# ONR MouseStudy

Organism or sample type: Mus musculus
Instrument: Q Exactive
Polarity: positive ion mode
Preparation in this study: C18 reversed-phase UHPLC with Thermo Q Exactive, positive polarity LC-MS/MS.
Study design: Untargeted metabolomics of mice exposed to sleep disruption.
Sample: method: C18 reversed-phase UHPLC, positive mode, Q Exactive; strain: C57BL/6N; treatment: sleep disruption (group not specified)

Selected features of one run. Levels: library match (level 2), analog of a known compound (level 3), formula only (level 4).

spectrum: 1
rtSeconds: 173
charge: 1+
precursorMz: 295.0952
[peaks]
pico m/z 295.096, int. 100 precursor
pico m/z 267.101, int. 43 C17H15O3+
pico m/z 249.091, int. 19 C17H13O2+
pico m/z 221.096, int. 11 C16H13O+
pico m/z 268.104, int. 8
pico m/z 277.085, int. 6 C18H13O3+
pico m/z 225.091, int. 5 C15H13O2+
pico m/z 250.094, int. 4
pico m/z 222.099, int. 2
pico m/z 207.080, int. 2
pico m/z 107.049, int. 1
pico m/z 278.088, int. 1
pico m/z 173.059, int. 1
pico m/z 84.081, int. 1
pico m/z 253.086, int. 1
pico m/z 153.091, int. 1
//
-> The ion is C18H15O4+.

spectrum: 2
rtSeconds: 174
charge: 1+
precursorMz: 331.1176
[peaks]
pico m/z 295.096, int. 100 C18H15O4+
pico m/z 267.101, int. 61 C17H15O3+
pico m/z 249.091, int. 27 C17H13O2+
pico m/z 296.099, int. 22
pico m/z 221.096, int. 18 C16H13O+
pico m/z 225.091, int. 15 C15H13O2+
pico m/z 268.104, int. 13
pico m/z 253.086, int. 10 C16H13O3+
pico m/z 81.070, int. 10 C6H9+
pico m/z 95.085, int. 9 C7H11+
pico m/z 121.064, int. 8 C8H9O+
pico m/z 277.085, int. 8 C18H13O3+
pico m/z 121.101, int. 7
pico m/z 107.049, int. 7 C7H7O+
pico m/z 267.174, int. 7
pico m/z 93.070, int. 7 C7H9+
pico m/z 84.081, int. 7
pico m/z 250.095, int. 6
pico m/z 285.183, int. 5
pico m/z 67.055, int. 5 C5H7+
pico m/z 109.101, int. 5 C8H13+
pico m/z 133.101, int. 5
//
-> The ion is C18H19O6+. This ion alone may not settle the call.

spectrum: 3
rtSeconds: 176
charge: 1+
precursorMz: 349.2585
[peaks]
pico m/z 277.216, int. 100 C18H29O2+
pico m/z 135.117, int. 53 C10H15+
pico m/z 121.101, int. 45
pico m/z 81.070, int. 41 C6H9+
pico m/z 295.226, int. 39 C18H31O3+
pico m/z 224.092, int. 38
pico m/z 95.085, int. 32 C7H11+
pico m/z 107.085, int. 29 C8H11+
pico m/z 93.070, int. 29 C7H9+
pico m/z 67.055, int. 25 C5H7+
pico m/z 83.086, int. 25 C6H11+
pico m/z 149.132, int. 25 C11H17+
pico m/z 278.219, int. 23
pico m/z 259.205, int. 20 C18H27O+
pico m/z 147.117, int. 19 C11H15+
pico m/z 85.065, int. 19 C5H9O+
pico m/z 133.101, int. 18
pico m/z 69.070, int. 18 C5H9+
pico m/z 109.101, int. 18 C8H13+
pico m/z 99.080, int. 14 C6H11O+
pico m/z 125.096, int. 14 C8H13O+
pico m/z 71.049, int. 14 C4H7O+
//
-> C18H37O6+; most likely C18H36O6 as [M+H]+. No structure assigned.
Ranked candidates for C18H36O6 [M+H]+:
- 9,10,12,13-Tetrahydroxyoctadecanoic acid, CCCCCC(O)C(O)CC(O)C(O)CCCCCCCC(=O)O (0.19)
- O=C(O)CCCCCCCC(O)CCC(O)C(O)CCCCCO (in silico) (0.05)
- not listed (0.76)

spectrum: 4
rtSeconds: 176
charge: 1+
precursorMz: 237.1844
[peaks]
pico m/z 95.085, int. 100 C7H11+
pico m/z 109.101, int. 53 C8H13+
pico m/z 237.184, int. 39 precursor
pico m/z 81.070, int. 33 C6H9+
pico m/z 121.101, int. 30
pico m/z 123.117, int. 21 C9H15+
pico m/z 177.164, int. 14 C13H21+
pico m/z 97.101, int. 13 C7H13+
pico m/z 137.132, int. 12 C10H17+
pico m/z 107.085, int. 12 C8H11+
pico m/z 83.086, int. 11 C6H11+
pico m/z 220.133, int. 10
pico m/z 69.070, int. 9 C5H9+
pico m/z 139.112, int. 9 C9H15O+
pico m/z 84.081, int. 8
pico m/z 67.055, int. 8 C5H7+
pico m/z 219.174, int. 8 C15H23O+
pico m/z 135.117, int. 7 C10H15+
pico m/z 96.089, int. 7
pico m/z 111.117, int. 6 C8H15+
pico m/z 72.081, int. 6
pico m/z 157.122, int. 5 C9H17O2+
//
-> C15H25O2+; most likely C15H24O2 as [M+H]+. No structure assigned.

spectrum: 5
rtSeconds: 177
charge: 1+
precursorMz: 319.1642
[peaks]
pico m/z 166.086, int. 100 C9H12NO2+
pico m/z 148.075, int. 96 C9H10NO+
pico m/z 194.081, int. 55 C10H12NO3+
pico m/z 273.159, int. 25 C16H21N2O2+
pico m/z 301.154, int. 14 C17H21N2O3+
pico m/z 167.090, int. 11
pico m/z 149.079, int. 9
pico m/z 195.085, int. 6
pico m/z 124.075, int. 5 C7H10NO+
pico m/z 176.070, int. 5 C10H10NO2+
pico m/z 274.162, int. 5
pico m/z 231.149, int. 5 C14H19N2O+
pico m/z 319.164, int. 4 precursor
pico m/z 259.144, int. 4
pico m/z 291.169, int. 3
pico m/z 302.157, int. 3
pico m/z 132.081, int. 3
pico m/z 136.076, int. 2
pico m/z 106.065, int. 2
pico m/z 126.091, int. 2
pico m/z 135.068, int. 2
//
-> The ion is C17H23N2O4+.

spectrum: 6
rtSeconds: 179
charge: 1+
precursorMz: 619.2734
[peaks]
pico m/z 140.070, int. 100 C7H10NO2+
pico m/z 148.076, int. 97 C9H10NO+
pico m/z 287.138, int. 87 C16H19N2O3+
pico m/z 289.154, int. 53 C16H21N2O3+
pico m/z 122.060, int. 20 C7H8NO+
pico m/z 288.142, int. 16
pico m/z 434.206, int. 11 C25H28N3O4+
pico m/z 86.096, int. 10 C5H12N+
pico m/z 70.065, int. 10 C4H8N+
pico m/z 72.081, int. 9 C4H10N+
pico m/z 229.133, int. 9 C14H17N2O+
pico m/z 290.157, int. 8
pico m/z 141.073, int. 8
pico m/z 174.055, int. 8 C10H8NO2+
pico m/z 149.079, int. 8
pico m/z 84.081, int. 7 C5H10N+
pico m/z 271.145, int. 7 C16H19N2O2+
pico m/z 435.213, int. 7
pico m/z 313.118, int. 6 C17H17N2O4+
pico m/z 305.148, int. 6 C16H21N2O4+
pico m/z 146.060, int. 5 C9H8NO+
pico m/z 575.285, int. 4 C32H39N4O6+
//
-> C33H39N4O8+; most likely C33H38N4O8 as [M+H]+. No structure assigned.
Ranked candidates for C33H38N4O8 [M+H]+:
- C=CC1=C(C)C(Cc2[nH]c(C3c4[nH]c(CC5NC(=O)C(C)=C5CCO)c(C)c4C(=O)C3C(=O)O)c(CCC(=O)O)c2C)NC1=O (in silico) (0.19)
- not listed (0.81)

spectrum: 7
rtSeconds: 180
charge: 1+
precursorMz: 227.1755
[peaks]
pico m/z 86.096, int. 100 C5H12N+
pico m/z 227.175, int. 60 precursor
pico m/z 182.154, int. 33 C11H20NO+
pico m/z 154.159, int. 15 C10H20N+
pico m/z 199.180, int. 14 C11H23N2O+
pico m/z 114.091, int. 14 C6H12NO+
pico m/z 87.100, int. 5
pico m/z 183.157, int. 4
pico m/z 111.044, int. 4
pico m/z 72.045, int. 4
pico m/z 98.097, int. 4
pico m/z 121.101, int. 3
pico m/z 163.112, int. 3
pico m/z 181.122, int. 3
pico m/z 191.106, int. 2
pico m/z 107.049, int. 2
pico m/z 81.070, int. 2
pico m/z 155.162, int. 2
pico m/z 84.081, int. 2
pico m/z 200.185, int. 2
//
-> The ion is C12H23N2O2+. Class: Carboxylic acids and derivatives.

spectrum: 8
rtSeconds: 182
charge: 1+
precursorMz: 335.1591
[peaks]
pico m/z 257.128, int. 100 C15H17N2O2+
pico m/z 303.133, int. 53 C16H19N2O4+
pico m/z 285.123, int. 48 C16H17N2O3+
pico m/z 258.131, int. 18
pico m/z 304.136, int. 11
pico m/z 229.133, int. 10 C14H17N2O+
pico m/z 286.126, int. 9
pico m/z 243.112, int. 8 C14H15N2O2+
pico m/z 210.112, int. 5 C11H16NO3+
pico m/z 259.144, int. 5 C15H19N2O2+
pico m/z 98.984, int. 2
pico m/z 81.070, int. 2
pico m/z 95.085, int. 2
//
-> C17H23N2O5+; most likely C17H22N2O5 as [M+H]+. No structure assigned.

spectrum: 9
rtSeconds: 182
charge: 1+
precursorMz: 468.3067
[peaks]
pico m/z 156.077, int. 100 C6H10N3O2+
pico m/z 110.071, int. 72 C5H8N3+
pico m/z 468.307, int. 58 precursor
pico m/z 344.173, int. 6
pico m/z 157.081, int. 5
pico m/z 95.060, int. 4 C5H7N2+
pico m/z 111.075, int. 4
pico m/z 422.301, int. 4
pico m/z 97.101, int. 2
pico m/z 112.087, int. 2
pico m/z 125.096, int. 2
pico m/z 71.086, int. 2
pico m/z 84.081, int. 2
//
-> C24H42N3O6+; most likely C24H41N3O6 as [M+H]+. No structure assigned. Class: Carboxylic acids and derivatives.

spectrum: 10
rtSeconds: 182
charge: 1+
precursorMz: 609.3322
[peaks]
pico m/z 466.234, int. 100 C26H32N3O5+
pico m/z 359.159, int. 52 C19H23N2O5+
pico m/z 467.238, int. 50 C26H33N3O5+•
pico m/z 299.138, int. 35 C17H19N2O3+
pico m/z 86.096, int. 32 C5H12N+
pico m/z 591.323, int. 30
pico m/z 468.248, int. 26 C26H34N3O5+
pico m/z 343.164, int. 24 C19H23N2O4+
pico m/z 70.065, int. 23 C4H8N+
pico m/z 360.163, int. 22
pico m/z 344.174, int. 22 C22H22N3O+
pico m/z 592.322, int. 19 C33H44N4O6+•
pico m/z 84.081, int. 18 C5H10N+
pico m/z 331.165, int. 14 C18H23N2O4+
pico m/z 72.081, int. 14 C4H10N+
pico m/z 301.153, int. 13 C17H21N2O3+
pico m/z 120.081, int. 13 C8H10N+
pico m/z 485.247, int. 12
pico m/z 180.102, int. 10 C10H14NO2+
pico m/z 129.102, int. 9 C6H13N2O+
pico m/z 609.325, int. 5 precursor
pico m/z 484.245, int. 5
//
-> C33H45N4O7+; most likely C33H44N4O7 as [M+H]+. No structure assigned. Class: Tetrapyrroles and derivatives.

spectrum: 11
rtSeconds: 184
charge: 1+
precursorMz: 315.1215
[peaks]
pico m/z 133.065, int. 100 C9H9O+
pico m/z 107.049, int. 23 C7H7O+
pico m/z 297.111, int. 18 C18H17O4+
pico m/z 123.044, int. 18 C7H7O2+
pico m/z 149.060, int. 17 C9H9O2+
pico m/z 296.099, int. 14
pico m/z 279.101, int. 13 C18H15O3+
pico m/z 165.055, int. 11 C9H9O3+
pico m/z 134.068, int. 10
pico m/z 278.089, int. 10
pico m/z 145.065, int. 7 C10H9O+
pico m/z 105.070, int. 4 C8H9+
pico m/z 255.065, int. 4 C15H11O4+
pico m/z 108.052, int. 4
pico m/z 250.094, int. 4
pico m/z 315.122, int. 4 precursor
pico m/z 261.091, int. 3
pico m/z 156.077, int. 3
pico m/z 298.114, int. 3
pico m/z 195.066, int. 3
pico m/z 296.184, int. 3
pico m/z 121.064, int. 3
//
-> The ion is C18H19O5+. Class: Furanoid lignans.

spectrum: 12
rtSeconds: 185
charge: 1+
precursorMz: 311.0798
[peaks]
pico m/z 311.080, int. 100 precursor
pico m/z 156.077, int. 76 C6H10N3O2+
pico m/z 156.011, int. 65 C6H6NO2S+
pico m/z 108.044, int. 34 C6H6NO+
pico m/z 92.049, int. 19 C6H6N+
pico m/z 245.103, int. 18 C12H13N4O2+
pico m/z 218.023, int. 12 C6H8N3O4S+
pico m/z 157.081, int. 5
pico m/z 155.069, int. 5
pico m/z 157.015, int. 4
pico m/z 154.061, int. 3 C6H8N3O2+
pico m/z 173.058, int. 3
pico m/z 230.079, int. 3
pico m/z 246.106, int. 3
pico m/z 109.048, int. 2
pico m/z 127.050, int. 2 C5H7N2O2+
pico m/z 68.050, int. 2
pico m/z 110.060, int. 2 C6H8NO+
//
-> Neutral formula C12H14N4O4S ([M+H]+); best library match Sulfadimethoxine, SMILES COc1cc(NS(=O)(=O)c2ccc(N)cc2)nc(OC)n1. The spectrum does not separate it from Sulfadoxine (COc1ncnc(NS(=O)(=O)c2ccc(N)cc2)c1OC). Belongs to Benzenoids > Benzene and substituted derivatives.

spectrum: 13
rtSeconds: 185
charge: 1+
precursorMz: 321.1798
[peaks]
pico m/z 168.102, int. 100 C9H14NO2+
pico m/z 150.091, int. 83 C9H12NO+
pico m/z 108.081, int. 60 C7H10N+
pico m/z 178.086, int. 59 C10H12NO2+
pico m/z 126.091, int. 43 C7H12NO+
pico m/z 275.175, int. 32 C16H23N2O2+
pico m/z 196.097, int. 28 C10H14NO3+
pico m/z 303.169, int. 25 C17H23N2O3+
pico m/z 83.086, int. 21 C6H11+
pico m/z 136.076, int. 18 C8H10NO+
pico m/z 55.055, int. 10 C4H7+
pico m/z 169.105, int. 10
pico m/z 321.181, int. 8 precursor
pico m/z 151.095, int. 7
pico m/z 293.185, int. 7 C16H25N2O3+
pico m/z 179.090, int. 7
pico m/z 276.178, int. 6
pico m/z 304.173, int. 6
pico m/z 233.165, int. 6 C14H21N2O+
pico m/z 134.096, int. 4 C9H12N+
pico m/z 261.160, int. 4 C15H21N2O2+
pico m/z 109.084, int. 4
//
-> C17H25N2O4+; most likely C17H24N2O4 as [M+H]+. No structure assigned.

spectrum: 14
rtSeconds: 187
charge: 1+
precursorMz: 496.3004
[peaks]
pico m/z 184.073, int. 100 C5H15NO4P+
pico m/z 104.107, int. 22 C5H14NO+
pico m/z 86.096, int. 15 C5H12N+
pico m/z 125.000, int. 6 C2H6O4P+
pico m/z 185.077, int. 5
pico m/z 478.293, int. 5 C23H45NO7P+
pico m/z 266.151, int. 5 C11H25NO4P+
pico m/z 60.081, int. 3
pico m/z 496.297, int. 2
pico m/z 327.134, int. 2
//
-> Lipid PC 15:0 (C23H46NO8P, [M+H]+); chains and positions are not fixed.

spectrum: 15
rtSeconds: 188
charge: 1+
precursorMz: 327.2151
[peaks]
pico m/z 291.195, int. 100 C18H27O3+
pico m/z 327.214, int. 80 precursor
pico m/z 81.070, int. 49 C6H9+
pico m/z 123.080, int. 46 C8H11O+
pico m/z 182.117, int. 42
pico m/z 273.185, int. 37 C18H25O2+
pico m/z 95.086, int. 27 C7H11+
pico m/z 109.065, int. 26 C7H9O+
pico m/z 292.198, int. 25
pico m/z 107.086, int. 25 C8H11+
pico m/z 99.080, int. 24 C6H11O+
pico m/z 67.055, int. 23 C5H7+
pico m/z 93.070, int. 22 C7H9+
pico m/z 125.096, int. 21 C8H13O+
pico m/z 149.096, int. 20 C10H13O+
pico m/z 114.055, int. 19
pico m/z 121.101, int. 19
pico m/z 107.049, int. 17 C7H7O+
pico m/z 105.070, int. 17 C8H9+
pico m/z 69.070, int. 17 C5H9+
pico m/z 95.049, int. 17 C6H7O+
pico m/z 131.086, int. 17 C10H11+
//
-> The ion is C18H31O5+.

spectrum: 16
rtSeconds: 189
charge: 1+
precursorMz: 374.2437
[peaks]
pico m/z 219.174, int. 100 C15H23O+
pico m/z 156.077, int. 77 C6H10N3O2+
pico m/z 110.071, int. 17 C5H8N3+
pico m/z 220.178, int. 17
pico m/z 374.244, int. 7 precursor
pico m/z 130.065, int. 5 C9H8N+
pico m/z 157.081, int. 4
pico m/z 203.143, int. 3
//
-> C21H32N3O3+; most likely C21H31N3O3 as [M+H]+. No structure assigned. Class: Carboxylic acids and derivatives.
Ranked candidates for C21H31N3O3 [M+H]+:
- CC(C)(C)c1cc(CNC(Cc2cnc[nH]2)C(=O)O)cc(C(C)(C)C)c1O (in silico) (0.20)
- not listed (0.80)

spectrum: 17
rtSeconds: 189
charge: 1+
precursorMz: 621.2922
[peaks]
pico m/z 311.138, int. 100 C18H19N2O3+
pico m/z 166.086, int. 80 C9H12NO2+
pico m/z 164.071, int. 60 C9H10NO2+
pico m/z 313.153, int. 54 C18H21N2O3+
pico m/z 148.075, int. 53 C9H10NO+
pico m/z 452.217, int. 51 C25H30N3O5+
pico m/z 339.134, int. 49 C19H19N2O4+
pico m/z 140.070, int. 48 C7H10NO2+
pico m/z 436.223, int. 45 C25H30N3O4+
pico m/z 337.118, int. 41 C19H17N2O4+
pico m/z 287.138, int. 40 C16H19N2O3+
pico m/z 312.144, int. 38
pico m/z 297.123, int. 30 C17H17N2O3+
pico m/z 462.202, int. 30 C26H28N3O5+
pico m/z 89.060, int. 27
pico m/z 338.124, int. 25 C16H20NO7+
pico m/z 603.280, int. 19 C33H39N4O7+
pico m/z 453.221, int. 16
pico m/z 133.086, int. 14
pico m/z 478.198, int. 14 C26H28N3O6+
pico m/z 291.170, int. 14 C16H23N2O3+
pico m/z 124.075, int. 13 C7H10NO+
//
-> C33H41N4O8+; most likely C33H40N4O8 as [M+H]+. No structure assigned. Class: Tetrapyrroles and derivatives.

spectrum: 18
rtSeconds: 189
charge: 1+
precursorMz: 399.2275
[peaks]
pico m/z 86.096, int. 100 C5H12N+
pico m/z 251.175, int. 80 C14H23N2O2+
pico m/z 234.149, int. 36 C14H20NO2+
pico m/z 399.228, int. 27 precursor
pico m/z 149.060, int. 18 C9H9O2+
pico m/z 121.065, int. 14 C8H9O+
pico m/z 252.178, int. 13
pico m/z 235.152, int. 6
pico m/z 69.070, int. 6 C5H9+
pico m/z 103.123, int. 5 C5H15N2+
pico m/z 87.100, int. 5
pico m/z 72.081, int. 4
pico m/z 381.218, int. 3
pico m/z 107.049, int. 3
//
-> C23H31N2O4+; most likely C23H30N2O4 as [M+H]+. No structure assigned. Class: Phenols.

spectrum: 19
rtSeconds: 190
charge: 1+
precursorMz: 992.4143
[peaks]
pico m/z 70.065, int. 100 C4H8N+
pico m/z 136.076, int. 96 C8H10NO+
pico m/z 188.070, int. 42 C11H10NO2+
pico m/z 314.148, int. 32
pico m/z 159.092, int. 31 C10H11N2+
pico m/z 270.124, int. 22 C15H16N3O2+
pico m/z 342.144, int. 21
pico m/z 125.071, int. 19 C6H9N2O+
pico m/z 72.081, int. 15 C4H10N+
pico m/z 169.076, int. 14 C11H9N2+
pico m/z 479.192, int. 14
pico m/z 205.097, int. 13 C11H13N2O2+
pico m/z 215.081, int. 13 C12H11N2O2+
pico m/z 324.132, int. 12
pico m/z 505.206, int. 12
pico m/z 451.199, int. 11
pico m/z 181.097, int. 8 C9H13N2O2+
pico m/z 146.060, int. 7 C9H8NO+
pico m/z 86.097, int. 6 C5H12N+
pico m/z 137.079, int. 5
pico m/z 170.060, int. 5 C11H8NO+
pico m/z 316.127, int. 5
//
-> [M+H]+ of C50H57N9O13: Legumenin, CC(C)C1NC(=O)C2NC(=O)C(Cc3ccc(O)cc3)NC(=O)C3CCCN3C(=O)C3CC(Oc4ccc(cc4)CC(NC1=O)C(=O)NC(C(C)O)C(=O)NC(C(=O)O)Cc1cn2c2ccccc12)C(=O)N3, or an isomer much like it.
Ranked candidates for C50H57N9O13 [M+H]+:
- Legumenin, CC(C)C1NC(=O)C2NC(=O)C(Cc3ccc(O)cc3)NC(=O)C3CCCN3C(=O)C3CC(Oc4ccc(cc4)CC(NC1=O)C(=O)NC(C(C)O)C(=O)NC(C(=O)O)Cc1cn2c2ccccc12)C(=O)N3 (0.40)
- not listed (0.60)

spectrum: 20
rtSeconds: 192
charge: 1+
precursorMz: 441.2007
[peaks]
pico m/z 177.054, int. 100 C10H9O3+ feruloyl acylium
pico m/z 265.154, int. 27 C14H21N2O3+ (*NCCCCNC(=O)C=Cc1ccc(O)c(OC)c1)
pico m/z 145.028, int. 21 C9H5O2+
pico m/z 178.058, int. 10
pico m/z 266.157, int. 4
pico m/z 248.128, int. 4 C14H18NO3+ (*CCCCNC(=O)C=Cc1ccc(O)c(OC)c1)
//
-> C24H28N2O6, seen as [M+H]+. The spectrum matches Diferuloyl putrescine, COc1cc(C=CC(=O)NCCCCNC(=O)C=Cc2ccc(O)c(OC)c2)ccc1O (MSI level 2).

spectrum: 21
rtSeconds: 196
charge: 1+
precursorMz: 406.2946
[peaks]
pico m/z 406.296, int. 100 precursor
pico m/z 388.286, int. 35 C24H38NO3+
pico m/z 353.248, int. 29 C24H33O2+
pico m/z 159.117, int. 19 C12H15+
pico m/z 179.107, int. 18 C11H15O2+
pico m/z 389.270, int. 18 C24H37O4+
pico m/z 81.070, int. 16 C6H9+
pico m/z 95.086, int. 16 C7H11+
pico m/z 371.258, int. 15 C24H35O3+
pico m/z 133.101, int. 14
pico m/z 157.101, int. 13 C12H13+
pico m/z 121.101, int. 12
pico m/z 107.086, int. 12 C8H11+
pico m/z 147.117, int. 12 C11H15+
pico m/z 167.106, int. 11 C10H15O2+
pico m/z 145.101, int. 11 C11H13+
pico m/z 135.117, int. 11 C10H15+
pico m/z 105.070, int. 10 C8H9+
pico m/z 109.101, int. 10 C8H13+
pico m/z 93.070, int. 9 C7H9+
pico m/z 86.096, int. 9 C5H12N+
pico m/z 119.085, int. 9 C9H11+
//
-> The ion is C24H40NO4+. Class: Steroids and steroid derivatives.

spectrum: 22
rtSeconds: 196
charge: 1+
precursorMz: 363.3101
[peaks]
pico m/z 81.070, int. 100 C6H9+
pico m/z 95.085, int. 85 C7H11+
pico m/z 335.269, int. 77
pico m/z 85.065, int. 66 C5H9O+
pico m/z 123.117, int. 57 C9H15+
pico m/z 109.101, int. 57 C8H13+
pico m/z 99.080, int. 48 C6H11O+
pico m/z 347.270, int. 47
pico m/z 107.085, int. 44 C8H11+
pico m/z 137.132, int. 41 C10H17+
pico m/z 121.101, int. 38
pico m/z 149.132, int. 37 C11H17+
pico m/z 69.070, int. 37 C5H9+
pico m/z 93.070, int. 36 C7H9+
pico m/z 135.117, int. 35 C10H15+
pico m/z 111.080, int. 34 C7H11O+
pico m/z 309.278, int. 32 C20H37O2+
pico m/z 291.196, int. 30
pico m/z 83.086, int. 28 C6H11+
pico m/z 67.055, int. 27 C5H7+
pico m/z 291.267, int. 27 C20H35O+
pico m/z 153.128, int. 24 C10H17O+
//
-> C20H43O5+; most likely C20H42O5 as [M+H]+. No structure assigned.

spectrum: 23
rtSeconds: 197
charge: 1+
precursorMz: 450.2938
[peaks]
pico m/z 450.296, int. 100 precursor
pico m/z 110.071, int. 57 C5H8N3+
pico m/z 156.077, int. 27 C6H10N3O2+
pico m/z 404.291, int. 20 C23H38N3O3+
pico m/z 81.070, int. 8 C6H9+
pico m/z 95.060, int. 8 C5H7N2+
pico m/z 95.086, int. 8 C7H11+
pico m/z 87.044, int. 7
pico m/z 405.294, int. 6
pico m/z 112.087, int. 6 C5H10N3+
pico m/z 99.080, int. 5
pico m/z 84.081, int. 5
pico m/z 107.086, int. 4 C8H11+
pico m/z 109.101, int. 4 C8H13+
pico m/z 83.060, int. 4 C4H7N2+
pico m/z 121.101, int. 4
pico m/z 133.101, int. 3
pico m/z 93.070, int. 3 C7H9+
pico m/z 119.086, int. 3 C9H11+
pico m/z 159.117, int. 3 C12H15+
pico m/z 67.055, int. 3
pico m/z 136.062, int. 3
//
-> Level 3: related to the [M+H]+ ion of a known compound, CC12CCC(O)CC1CCC1C2C(O)CC2(C)C1CCC2(O)C(CO)NC(Cc1cnc[nH]1)C(=O)O, with -C3H4O (-56.0262 Da). Likely C24H39N3O5, observed as [M+H]+. Treat the relationship as a lead only.

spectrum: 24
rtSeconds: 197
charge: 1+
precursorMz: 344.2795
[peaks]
pico m/z 308.257, int. 100 C19H34NO2+
pico m/z 82.065, int. 65 C5H8N+
pico m/z 81.070, int. 40 C6H9+
pico m/z 57.070, int. 33 C4H9+
pico m/z 95.085, int. 31 C7H11+
pico m/z 93.070, int. 29 C7H9+
pico m/z 109.101, int. 24 C8H13+
pico m/z 309.259, int. 23
pico m/z 83.086, int. 23 C6H11+
pico m/z 69.070, int. 23 C5H9+
pico m/z 107.086, int. 23 C8H11+
pico m/z 291.195, int. 23
pico m/z 97.101, int. 22 C7H13+
pico m/z 119.085, int. 19 C9H11+
pico m/z 290.247, int. 18 C19H32NO+
pico m/z 94.065, int. 18 C6H8N+
pico m/z 67.054, int. 18 C5H7+
pico m/z 121.101, int. 17
pico m/z 105.070, int. 16 C8H9+
pico m/z 112.076, int. 15 C6H10NO+
pico m/z 127.112, int. 15 C8H15O+
pico m/z 123.117, int. 15 C9H15+
//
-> The ion is C19H38NO4+.

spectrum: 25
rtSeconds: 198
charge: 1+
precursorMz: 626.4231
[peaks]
pico m/z 86.097, int. 100 C5H12N+
pico m/z 115.087, int. 51 C5H11N2O+
pico m/z 70.065, int. 45 C4H8N+
pico m/z 199.181, int. 42 C11H23N2O+
pico m/z 626.426, int. 40 precursor
pico m/z 227.176, int. 38 C12H23N2O2+
pico m/z 298.211, int. 33 C15H28N3O3+
pico m/z 185.129, int. 31 C9H17N2O2+
pico m/z 84.081, int. 26 C5H10N+
pico m/z 216.135, int. 25 C9H18N3O3+
pico m/z 157.134, int. 19 C8H17N2O+
pico m/z 180.102, int. 9 C10H14NO2+
pico m/z 198.124, int. 9 C9H16N3O2+
pico m/z 171.113, int. 9 C8H15N2O2+
pico m/z 344.170, int. 8
pico m/z 74.060, int. 7 C3H8NO+
pico m/z 301.154, int. 7 C17H21N2O3+
pico m/z 303.169, int. 7
pico m/z 311.206, int. 7
pico m/z 87.100, int. 7
pico m/z 84.045, int. 6 C4H6NO+
pico m/z 110.071, int. 6 C5H8N3+
//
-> C30H56N7O7+; most likely C30H55N7O7 as [M+H]+. No structure assigned. Class: Carboxylic acids and derivatives.
